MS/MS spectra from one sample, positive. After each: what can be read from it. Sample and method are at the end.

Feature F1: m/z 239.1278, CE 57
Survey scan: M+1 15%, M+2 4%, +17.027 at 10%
55.0548 (14) [C4H7+ (C9H12O4 lost)] 57.0705 (59) [C4H9+ (C9H10O4 lost)] 59.0498 (78) [C3H7O+ (C10H12O3 lost)] 67.0549 (25) [C5H7+ (C8H12O4 lost)] 69.0705 (12) [C5H9+ (C8H10O4 lost)] 71.0862 (40) [C5H11+ (C8H8O4 lost)] 79.0548 (9) [C6H7+ (C7H12O4 lost)] 81.0703 (26) [C6H9+ (C7H10O4 lost)] 83.0861 (13) [C6H11+ (C7H8O4 lost)] 85.1017 (25) [C6H13+ (C7H6O4 lost)] 91.0546 (7) [C7H7+ (C6H12O4 lost)] 95.0495 (26) [C6H7O+ (C7H12O3 lost)] 95.0861 (32) [C7H11+ (C6H8O4 lost)] 105.0339 (100) [C7H5O+ (C6H14O3 lost)] 109.1017 (11) [C8H13+ (C5H6O4 lost)] 117.0911 (6) [C6H13O2+ (C7H6O2 lost)] 163.0755 (90) [C10H11O2+ (C3H8O2 lost)] 164.9844 (20)
Annotation: C13H19O4+; most likely C13H18O4 as [M+H]+. No structure assigned. RT = 24 s.
Chance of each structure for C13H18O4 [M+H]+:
  1-(1-hydroxypropan-2-yloxy)propan-2-yl benzoate, CC(CO)OCC(C)OC(=O)c1ccccc1: 0.06
  (4-hydroxy-2-methylpentyl) benzenecarboperoxoate, CC(O)CC(C)COOC(=O)c1ccccc1: 0.04
  other: 0.90

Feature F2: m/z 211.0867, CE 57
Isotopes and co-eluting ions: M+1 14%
115.0545 (12) 121.0764 (2) 125.0710 (1) 139.0539 (1) 140.0496 (6) 142.0652 (2) 166.0654 (2) [C12H8N+ (CH3NO lost)] 167.0605 (4) [C11H7N2+ (C2H4O lost)] 168.0685 (4) 169.0761 (21) [C11H9N2+ (C2H2O lost)] 185.0714 (2) [C11H9N2O+ (C2H2 lost)] 192.0684 (4) [C13H8N2+•] 193.0762 (16) [C13H9N2+ (H2O lost)] 211.0867 (100) [precursor]
Annotation: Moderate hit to 1-acetyl beta carboline, CC(=O)c1nccc2c1[nH]c1ccccc12; C13H10N2O as [M+H]+. The formula is firmer than the structure. RT = 24 s

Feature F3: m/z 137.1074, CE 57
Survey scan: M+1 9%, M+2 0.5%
56.0500 (2) [C3H6N+ (C5H7N lost)] 80.0501 (3) [C5H6N+ (C3H7N lost)] 81.0577 (1) 82.0656 (1) 94.0657 (1) [C6H8N+ (C2H5N lost)] 95.0607 (2) [C5H7N2+ (C3H6 lost)] 96.0688 (1) 96.0813 (2) [C6H10N+ (C2H3N lost)] 107.0608 (1) [C6H7N2+ (C2H6 lost)] 109.0766 (2) [C6H9N2+ (C2H4 lost)] 121.0763 (9) [C7H9N2+ (CH4 lost)] 122.0841 (30) [C7H10N2+•] 137.1075 (100) [precursor]
Annotation: C8H13N2+; most likely C8H12N2 as [M+H]+. No structure assigned. RT = 25 s.
Chance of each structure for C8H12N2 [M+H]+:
  3-Ethyl-2,5-dimethylpyrazine, CCc1nc(C)cnc1C: 0.42
  2-ethyl-3,5-dimethylpyrazine, CCc1ncc(C)nc1C: 0.25
  5-Ethyl-2,3-dimethylpyrazine, CCc1cnc(C)c(C)n1: 0.14
  2,6-Diethylpyrazine, CCc1cncc(CC)n1: 0.06
  other: 0.13

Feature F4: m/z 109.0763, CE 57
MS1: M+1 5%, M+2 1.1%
54.0345 (1) [C3H4N+ (C3H5N lost)] 55.0547 (1) [C4H7+ (C2H2N2 lost)] 56.0501 (1) [C3H6N+ (C3H3N lost)] 67.0421 (1) 68.0500 (4) [C4H6N+ (C2H3N lost)] 82.0656 (7) [C5H8N+ (HCN lost)] 109.0763 (100) [precursor]
Annotation: Ion formula C6H9N2+; adduct and structure open. RT = 25 s

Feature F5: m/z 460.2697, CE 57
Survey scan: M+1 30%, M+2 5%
69.0340 (4) 91.0547 (17) [C7H7+] 105.0700 (4) 107.0858 (14) [C8H11+] 119.0858 (100) [C9H11+] 135.0806 (20) [C9H11O+] 281.1383 (7) [C15H21O5+ (C11H17NO lost)] 415.2114 (14)
Annotation: Precursor ion composition C26H38NO6+; no structure assigned. RT = 25 s

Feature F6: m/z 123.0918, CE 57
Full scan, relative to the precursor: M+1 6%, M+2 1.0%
54.0344 (1) [C3H4N+ (C4H7N lost)] 55.0548 (4) [C4H7+ (C3H4N2 lost)] 67.0420 (1) 67.0546 (1) 70.0655 (1) [C4H8N+ (C3H3N lost)] 80.0497 (1) [C5H6N+ (C2H5N lost)] 82.0655 (6) [C5H8N+ (C2H3N lost)] 96.0811 (1) [C6H10N+ (HCN lost)] 107.0604 (1) 108.0685 (4) [C6H8N2+•] 123.0917 (100) [precursor]
Annotation: Formula C7H10N2, ion [M+H]+. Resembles 2,3,5-Trimethylpyrazine (c1(C)nc(C)cnc1C) but not peak for peak; possibly an isomer. RT = 26 s

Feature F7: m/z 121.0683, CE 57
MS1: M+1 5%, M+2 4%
57.0705 (100) [C4H9+ (CH4OS lost)] 65.0061 (95) [CH5OS+ (C4H8 lost)] 91.0552 (7) 92.0387 (4) 93.0701 (5) 95.0497 (7) 103.0546 (4) 105.0454 (5) 112.9036 (4) 121.0663 (15)
Annotation: C5H13OS+; most likely C5H12OS as [M+H]+. No structure assigned. RT = 26 s.
Chance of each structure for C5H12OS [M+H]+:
  2-methyl-2-methylsulfinylpropane, CS(=O)C(C)(C)C: 0.18
  other: 0.82

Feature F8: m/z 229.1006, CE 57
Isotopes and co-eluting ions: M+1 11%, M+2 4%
70.0657 (33) [C4H8N+ (C6H9NO2S lost)] 84.0448 (5) [C4H6NO+ (C6H11NOS lost)] 125.0712 (29) [C6H9N2O+ (C4H8OS lost)] 153.1023 (7) [C8H13N2O+ (C2H4OS lost)] 181.0972 (100) [C9H13N2O2+ (CH4S lost)] 229.1006 (15) [precursor]
Annotation: Ion formula C10H17N2O2S+; adduct and structure open. RT = 26 s

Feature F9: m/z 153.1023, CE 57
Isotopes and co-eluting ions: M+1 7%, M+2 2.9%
66.0344 (5) [C4H4N+ (C4H9NO lost)] 80.0500 (12) [C5H6N+ (C3H7NO lost)] 107.0606 (8) [C6H7N2+ (C2H6O lost)] 109.0763 (5) [C6H9N2+ (C2H4O lost)] 111.0638 (4) 120.0686 (4) 121.0763 (3) 122.0841 (7) 123.0918 (33) [C7H11N2+ (CH2O lost)] 125.0711 (7) [C6H9N2O+ (C2H4 lost)] 135.0918 (100) [C8H11N2+ (H2O lost)] 153.1023 (77) [precursor]
Annotation: Ion formula C8H13N2O+; adduct and structure open. RT = 27 s

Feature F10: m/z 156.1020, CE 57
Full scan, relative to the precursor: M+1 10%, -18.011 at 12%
56.0501 (12) [C3H6N+ (C5H8O2 lost)] 58.0658 (3) [C3H8N+ (C5H6O2 lost)] 67.0548 (3) [C5H7+ (C3H7NO2 lost)] 70.0656 (3) [C4H8N+ (C4H6O2 lost)] 93.0703 (5) [C7H9+ (CH5NO2 lost)] 95.0496 (3) [C6H7O+ (C2H7NO lost)] 95.0861 (4) [C7H11+ (CH3NO2 lost)] 96.0811 (3) [C6H10N+ (C2H4O2 lost)] 97.0290 (4) [C5H5O2+ (C3H9N lost)] 98.0602 (2) [C5H8NO+ (C3H6O lost)] 110.0968 (6) [C7H12N+ (CH2O2 lost)] 111.0808 (6) [C7H11O+ (CH3NO lost)] 114.0552 (6) [C5H8NO2+ (C3H6 lost)] 114.0664 (3) 124.0758 (2) [C7H10NO+ (CH4O lost)] 138.0915 (16) [C8H12NO+ (H2O lost)] 139.0756 (12) [C8H11O2+ (NH3 lost)] 156.1021 (100) [precursor]
Annotation: C8H14NO2+; most likely C8H13NO2 as [M+H]+. No structure assigned. RT = 27 s

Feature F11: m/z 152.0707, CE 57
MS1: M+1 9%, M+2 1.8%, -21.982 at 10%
55.0549 (5) [C4H7+ (C4H3NO2 lost)] 65.0392 (5) [C5H5+ (C3H5NO2 lost)] 67.0422 (11) 80.0500 (11) [C5H6N+ (C3H4O2 lost)] 81.0340 (10) [C5H5O+ (C3H5NO lost)] 82.0656 (60) [C5H8N+ (C3H2O2 lost)] 83.0496 (55) [C5H7O+ (C3H3NO lost)] 109.0526 (25) [C6H7NO+•] 110.0603 (100) [C6H8NO+ (C2H2O lost)] 134.0601 (5) [C8H8NO+ (H2O lost)] 152.0707 (68) [precursor]
Annotation: Ion formula C8H10NO2+; adduct and structure open. Class: Furans. RT = 27 s

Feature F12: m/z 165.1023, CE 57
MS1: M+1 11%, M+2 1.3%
81.0452 (6) [C4H5N2+ (C5H8O lost)] 82.0530 (3) 95.0607 (2) [C5H7N2+ (C4H6O lost)] 96.0685 (1) 105.0450 (4) [C6H5N2+ (C3H8O lost)] 106.0528 (2) [C6H6N2+•] 108.0685 (1) 122.0843 (1) 123.0557 (2) [C6H7N2O+ (C3H6 lost)] 123.0918 (15) [C7H11N2+ (C2H2O lost)] 124.0630 (2) [C6H8N2O+•] 132.0684 (1) 135.0917 (1) 137.1073 (1) [C8H13N2+ (CO lost)] 147.0917 (14) [C9H11N2+ (H2O lost)] 165.1023 (100) [precursor]
Annotation: C9H13N2O+; most likely C9H12N2O as [M+H]+. No structure assigned. RT = 27 s

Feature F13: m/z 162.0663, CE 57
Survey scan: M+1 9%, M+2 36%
93.0451 (8) [C5H5N2+ (C3H3NO lost)] 120.0559 (79) [C6H6N3+ (C2H2O lost)] 144.0559 (6) [C8H6N3+ (H2O lost)] 162.0663 (100) [precursor]
Annotation: C8H8N3O+; most likely C8H7N3O as [M+H]+. No structure assigned. RT = 29 s.
Chance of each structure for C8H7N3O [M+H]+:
  4-Acetylimidazo[4,5-c]pyridine, CC(=O)c1nccc2nc[nH]c12: 0.13
  1-(7H-pyrrolo[2,3-d]pyrimidin-2-yl)ethanone, CC(=O)c1ncc2cc[nH]c2n1: 0.06
  other: 0.81

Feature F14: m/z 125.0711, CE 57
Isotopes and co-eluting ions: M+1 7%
56.0500 (5) [C3H6N+ (C3H3NO lost)] 66.0345 (3) [C4H4N+ (C2H5NO lost)] 67.0421 (3) 80.0498 (3) [C5H6N+ (CH3NO lost)] 82.0656 (19) [C5H8N+ (HNCO lost)] 83.0609 (63) [C4H7N2+ (C2H2O lost)] 84.0449 (34) [C4H6NO+ (C2H3N lost)] 95.0607 (4) [C5H7N2+ (CH2O lost)] 96.0686 (5) 107.0607 (12) [C6H7N2+ (H2O lost)] 108.0447 (3) [C6H6NO+ (NH3 lost)] 125.0711 (100) [precursor]
Annotation: Ion formula C6H9N2O+; adduct and structure open. RT = 29 s

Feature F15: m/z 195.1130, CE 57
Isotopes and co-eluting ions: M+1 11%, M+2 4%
70.0657 (61) [C4H8N+ (C6H7NO2 lost)] 80.0499 (2) 82.0658 (3) [C5H8N+ (C5H7NO2 lost)] 98.0604 (32) [C5H8NO+ (C5H7NO lost)] 121.0763 (3) [C7H9N2+ (C3H6O2 lost)] 122.0842 (2) 123.0921 (2) 135.0919 (4) [C8H11N2+ (C2H4O2 lost)] 149.1074 (6) [C9H13N2+ (CH2O2 lost)] 177.1024 (11) [C10H13N2O+ (H2O lost)] 181.0972 (4) [C9H13N2O2+ (CH2 lost)] 195.1130 (100) [precursor]
Annotation: Ion formula C10H15N2O2+; adduct and structure open. RT = 29 s

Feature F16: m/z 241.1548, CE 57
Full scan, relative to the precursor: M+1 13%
54.0344 (24) [C3H4N+ (C9H17NO3 lost)] 55.0548 (21) [C4H7+ (C8H14N2O3 lost)] 67.0422 (3) 69.0704 (5) [C5H9+ (C7H12N2O3 lost)] 82.0656 (83) [C5H8N+ (C7H13NO3 lost)] 86.0969 (6) [C5H12N+ (C7H9NO3 lost)] 100.0759 (6) [C5H10NO+ (C7H11NO2 lost)] 127.0868 (7) [C6H11N2O+ (C6H10O2 lost)] 128.0708 (12) [C6H10NO2+ (C6H11NO lost)] 138.1278 (4) [C9H16N+ (C3H5NO3 lost)] 139.0866 (9) [C7H11N2O+ (C5H10O2 lost)] 167.1542 (11) [C10H19N2+ (C2H2O3 lost)] 177.1386 (4) [C11H17N2+ (CH2O2 + H2O lost)] 195.1493 (82) [C11H19N2O+ (CH2O2 lost)] 241.1547 (100) [precursor]
Annotation: C12H21N2O3+; most likely C12H20N2O3 as [M+H]+. No structure assigned. RT = 29 s.
Chance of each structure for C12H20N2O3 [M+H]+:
  CCC(C)C(NC(=O)C1=NCCCC1)C(=O)O (in silico): 0.13
  CC(C)CC(NC(=O)C1=NCCCC1)C(=O)O (in silico): 0.05
  CCC(C)C(NC(=O)C(C)=C1CNC1)C(=O)O: 0.03
  other: 0.79

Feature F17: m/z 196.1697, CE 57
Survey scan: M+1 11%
55.0185 (1) [C3H3O+ (C9H19N lost)] 55.0548 (5) [C4H7+ (C8H15NO lost)] 56.0500 (1) [C3H6N+ (C9H16O lost)] 67.0548 (6) [C5H7+ (C7H15NO lost)] 69.0705 (2) [C5H9+ (C7H13NO lost)] 70.0657 (3) [C4H8N+ (C8H14O lost)] 79.0548 (2) [C6H7+ (C6H15NO lost)] 81.0704 (5) [C6H9+ (C6H13NO lost)] 83.0860 (1) [C6H11+ (C6H11NO lost)] 84.0448 (3) [C4H6NO+ (C8H16 lost)] 84.0813 (1) [C5H10N+ (C7H12O lost)] 91.0547 (1) [C7H7+ (C5H15NO lost)] 93.0703 (1) [C7H9+ (C5H13NO lost)] 95.0860 (4) [C7H11+ (C5H11NO lost)] 98.0603 (1) [C5H8NO+ (C7H14 lost)] 119.0857 (1) [C9H11+ (C3H11NO lost)] 178.0865 (1) 196.1698 (100) [precursor]
Annotation: C12H22NO+; most likely C12H21NO as [M+H]+. No structure assigned. RT = 31 s.
Chance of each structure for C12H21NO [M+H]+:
  5-[(E)-oct-1-enyl]pyrrolidin-2-one, CCCCCCC=CC1CCC(=O)N1: 0.16
  other: 0.84

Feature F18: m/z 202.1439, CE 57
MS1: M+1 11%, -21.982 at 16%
71.0497 (12) [C4H7O+ (C6H13NO2 lost)] 72.9377 (4) 86.0969 (100) [C5H12N+ (C5H8O3 lost)] 132.1021 (39) [C6H14NO2+ (C4H6O lost)] 132.9692 (4) 150.9797 (3) 156.1384 (9) [C9H18NO+ (CH2O2 lost)] 174.0913 (10)
Annotation: C10H20NO3+; most likely C10H19NO3 as [M+H]+. No structure assigned. RT = 31 s

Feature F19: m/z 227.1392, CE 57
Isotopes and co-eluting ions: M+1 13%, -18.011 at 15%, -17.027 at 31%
54.0344 (21) [C3H4N+ (C8H15NO3 lost)] 55.0549 (21) [C4H7+ (C7H12N2O3 lost)] 70.0657 (6) [C4H8N+ (C7H11NO3 lost)] 72.0814 (7) [C4H10N+ (C7H9NO3 lost)] 82.0656 (85) [C5H8N+ (C6H11NO3 lost)] 86.0971 (4) [C5H12N+ (C6H7NO3 lost)] 100.0761 (5) [C5H10NO+ (C6H9NO2 lost)] 124.1123 (8) [C8H14N+ (C3H5NO3 lost)] 125.0711 (5) [C6H9N2O+ (C5H10O2 lost)] 128.0708 (12) [C6H10NO2+ (C5H9NO lost)] 139.0868 (8) [C7H11N2O+ (C4H8O2 lost)] 153.1388 (27) [C9H17N2+ (C2H2O3 lost)] 163.1234 (9) [C10H15N2+ (CH2O2 + H2O lost)] 181.1337 (100) [C10H17N2O+ (CH2O2 lost)] 209.1291 (4) [C11H17N2O2+ (H2O lost)] 227.1392 (99) [precursor]
Annotation: C11H19N2O3+; most likely C11H18N2O3 as [M+H]+. No structure assigned. Class: Carboxylic acids and derivatives. RT = 31 s.
Chance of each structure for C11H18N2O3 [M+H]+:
  CC(C)C(NC(=O)C1=NCCCC1)C(=O)O (in silico): 0.17
  other: 0.83

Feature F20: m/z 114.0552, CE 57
68.0500 (4) 69.0340 (9) [C4H5O+ (CH3NO lost)] 69.0705 (7) 71.0496 (4) [C4H7O+ (HNCO lost)] 72.0812 (3) 72.9377 (16) 79.0548 (9) 86.0605 (100) [C4H8NO+ (CO lost)] 90.9482 (7) 96.0814 (6) 114.0553 (51) [precursor]
Annotation: Ion formula C5H8NO2+; adduct and structure open. RT = 31 s.
Chance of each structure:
  Glutarimide, O=C1CCCC(=O)N1 as [M+H]+: 0.08
  glutaramic acid, NC(=O)CCCC(=O)O as [M+H-H2O]+: 0.04
  5-aminolevulinic acid, NCC(=O)CCC(=O)O as [M+H-H2O]+: 0.03
  other: 0.85

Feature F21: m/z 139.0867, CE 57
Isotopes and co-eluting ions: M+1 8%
53.0391 (3) 66.0344 (7) [C4H4N+ (C3H7NO lost)] 80.0501 (5) [C5H6N+ (C2H5NO lost)] 94.0657 (6) [C6H8N+ (CH3NO lost)] 96.0686 (9) 107.0606 (4) 108.0686 (13) [C6H8N2+•] 109.0764 (35) [C6H9N2+ (CH2O lost)] 111.0554 (5) [C5H7N2O+ (C2H4 lost)] 121.0763 (100) [C7H9N2+ (H2O lost)] 139.0867 (60) [precursor]
Annotation: C7H11N2O+; most likely C7H10N2O as [M+H]+. No structure assigned. RT = 32 s

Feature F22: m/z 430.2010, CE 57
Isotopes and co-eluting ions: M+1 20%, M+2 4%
61.0112 (20) [C2H5S+] 70.0657 (100) [C4H8N+] 174.0585 (7) [C7H12NO2S+] 229.1548 (29) [C11H21N2O3+] 299.1061 (9) [C13H19N2O4S+ (C6H13NO2 lost)]
Annotation: C19H32N3O6S+; most likely C19H31N3O6S as [M+H]+. No structure assigned. RT = 32 s

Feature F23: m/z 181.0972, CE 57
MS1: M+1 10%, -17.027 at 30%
54.9475 (19) 66.0345 (5) [C4H4N+ (C5H9NO2 lost)] 70.0657 (20) [C4H8N+ (C5H5NO2 lost)] 70.9423 (14) 82.0655 (7) [C5H8N+ (C4H5NO2 lost)] 88.9527 (6) 111.9686 (26) 121.0761 (5) [C7H9N2+ (C2H4O2 lost)] 122.0844 (4) 125.0712 (23) [C6H9N2O+ (C3H4O lost)] 129.9791 (19) 135.0918 (46) [C8H11N2+ (CH2O2 lost)] 139.9633 (5) 153.1023 (32) [C8H13N2O+ (CO lost)] 153.1382 (4) 157.9743 (10) 163.0867 (35) [C9H11N2O+ (H2O lost)] 181.0972 (100) [precursor]
Annotation: Ion formula C9H13N2O2+; adduct and structure open. RT = 32 s

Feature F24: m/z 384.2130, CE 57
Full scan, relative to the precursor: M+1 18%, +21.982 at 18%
70.0657 (100) [C4H8N+] 215.1391 (6) [C10H19N2O3+ (C8H11NO3 lost)] 267.1341 (15) [C13H19N2O4+ (C5H11NO2 lost)]
Annotation: C18H30N3O6+; most likely C18H29N3O6 as [M+H]+. No structure assigned. RT = 33 s

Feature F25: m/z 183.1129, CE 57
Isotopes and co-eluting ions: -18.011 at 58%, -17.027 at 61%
53.0392 (5) [C4H5+ (C5H10N2O2 lost)] 78.0344 (5) [C5H4N+ (C4H11NO2 lost)] 79.0218 (5) 80.0499 (8) [C5H6N+ (C4H9NO2 lost)] 107.0608 (5) [C6H7N2+ (C3H8O2 lost)] 113.9638 (4) 121.0761 (8) [C7H9N2+ (C2H6O2 lost)] 122.0841 (7) 123.0918 (13) [C7H11N2+ (C2H4O2 lost)] 131.9744 (4) 135.0918 (25) [C8H11N2+ (CH4O2 lost)] 139.0867 (12) [C7H11N2O+ (C2H4O lost)] 147.0917 (28) [C9H11N2+ (2 H2O lost)] 153.1023 (6) [C8H13N2O+ (CH2O lost)] 154.9467 (5) 165.1023 (73) [C9H13N2O+ (H2O lost)] 172.9574 (6) 183.1129 (100) [precursor]
Annotation: C9H15N2O2+; most likely C9H14N2O2 as [M+H]+. No structure assigned. Class: Diazines. RT = 37 s

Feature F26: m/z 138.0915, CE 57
55.0548 (3) [C4H7+ (C4H5NO lost)] 67.0547 (2) [C5H7+ (C3H5NO lost)] 68.0499 (2) [C4H6N+ (C4H6O lost)] 79.0547 (3) [C6H7+ (C2H5NO lost)] 81.0704 (2) [C6H9+ (C2H3NO lost)] 82.0656 (6) [C5H8N+ (C3H4O lost)] 91.0544 (2) [C7H7+ (CH5NO lost)] 93.0702 (3) [C7H9+ (CH3NO lost)] 95.0495 (2) [C6H7O+ (C2H5N lost)] 95.0857 (2) [C7H11+ (HNCO lost)] 96.0449 (5) [C5H6NO+ (C3H6 lost)] 109.0523 (2) [C6H7NO+•] 110.0603 (6) [C6H8NO+ (C2H4 lost)] 110.0968 (4) [C7H12N+ (CO lost)] 120.0812 (5) [C8H10N+ (H2O lost)] 121.0648 (2) [C8H9O+ (NH3 lost)] 123.0681 (3) [C7H9NO+•] 138.0914 (100) [precursor]
Annotation: Ion formula C8H12NO+; adduct and structure open. RT = 38 s

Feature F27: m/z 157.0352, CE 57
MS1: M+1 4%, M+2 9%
61.0111 (6) [C2H5S+ (C2H8O2S lost)] 63.9984 (22) 79.0217 (100) [C2H7OS+ (C2H6OS lost)]
Annotation: Ion formula C4H13O2S2+; adduct and structure open. RT = 38 s

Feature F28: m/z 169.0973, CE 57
53.0392 (4) [C4H5+ (C4H8N2O2 lost)] 66.0344 (7) [C4H4N+ (C4H9NO2 lost)] 70.0656 (11) [C4H8N+ (C4H5NO2 lost)] 78.0344 (5) [C5H4N+ (C3H9NO2 lost)] 80.0500 (11) [C5H6N+ (C3H7NO2 lost)] 94.0655 (6) [C6H8N+ (C2H5NO2 lost)] 105.0452 (3) 107.0607 (7) [C6H7N2+ (C2H6O2 lost)] 108.0685 (11) [C6H8N2+•] 109.0763 (17) [C6H9N2+ (C2H4O2 lost)] 120.0683 (6) 121.0762 (46) [C7H9N2+ (CH4O2 lost)] 123.0920 (3) 125.0711 (17) [C6H9N2O+ (C2H4O lost)] 133.0762 (34) [C8H9N2+ (2 H2O lost)] 139.0868 (4) [C7H11N2O+ (CH2O lost)] 151.0866 (100) [C8H11N2O+ (H2O lost)] 169.0971 (98) [precursor]
Annotation: C8H13N2O2+; most likely C8H12N2O2 as [M+H]+. No structure assigned. RT = 40 s.
Chance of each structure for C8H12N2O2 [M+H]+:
  2-[5-(2-hydroxyethyl)pyrazin-2-yl]ethanol, OCCc1cnc(CCO)cn1: 0.24
  2-[6-(2-hydroxyethyl)pyrazin-2-yl]ethanol, OCCc1cncc(CCO)n1: 0.15
  2-[3-(2-hydroxyethyl)pyrazin-2-yl]ethanol, OCCc1nccnc1CCO: 0.04
  other: 0.57

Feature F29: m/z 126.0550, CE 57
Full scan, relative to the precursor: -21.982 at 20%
53.0392 (12) [C4H5+ (C2H3NO2 lost)] 55.0185 (4) [C3H3O+ (C3H5NO lost)] 62.0191 (10) 68.0136 (3) 80.0500 (13) [C5H6N+ (CH2O2 lost)] 84.0812 (12) 108.0447 (88) [C6H6NO+ (H2O lost)] 126.0551 (100) [precursor]
Annotation: C6H8NO2+; most likely C6H7NO2 as [M+H]+. No structure assigned. RT = 40 s

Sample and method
Instrument: Thermo Q Exactive HF hybrid Orbitrap
Run type: medium control
Dose: 20 µM
Material: bacterial growth medium
Treatment: Betaxololhydrochloride
Medium: Brain Heart Infusion
Sample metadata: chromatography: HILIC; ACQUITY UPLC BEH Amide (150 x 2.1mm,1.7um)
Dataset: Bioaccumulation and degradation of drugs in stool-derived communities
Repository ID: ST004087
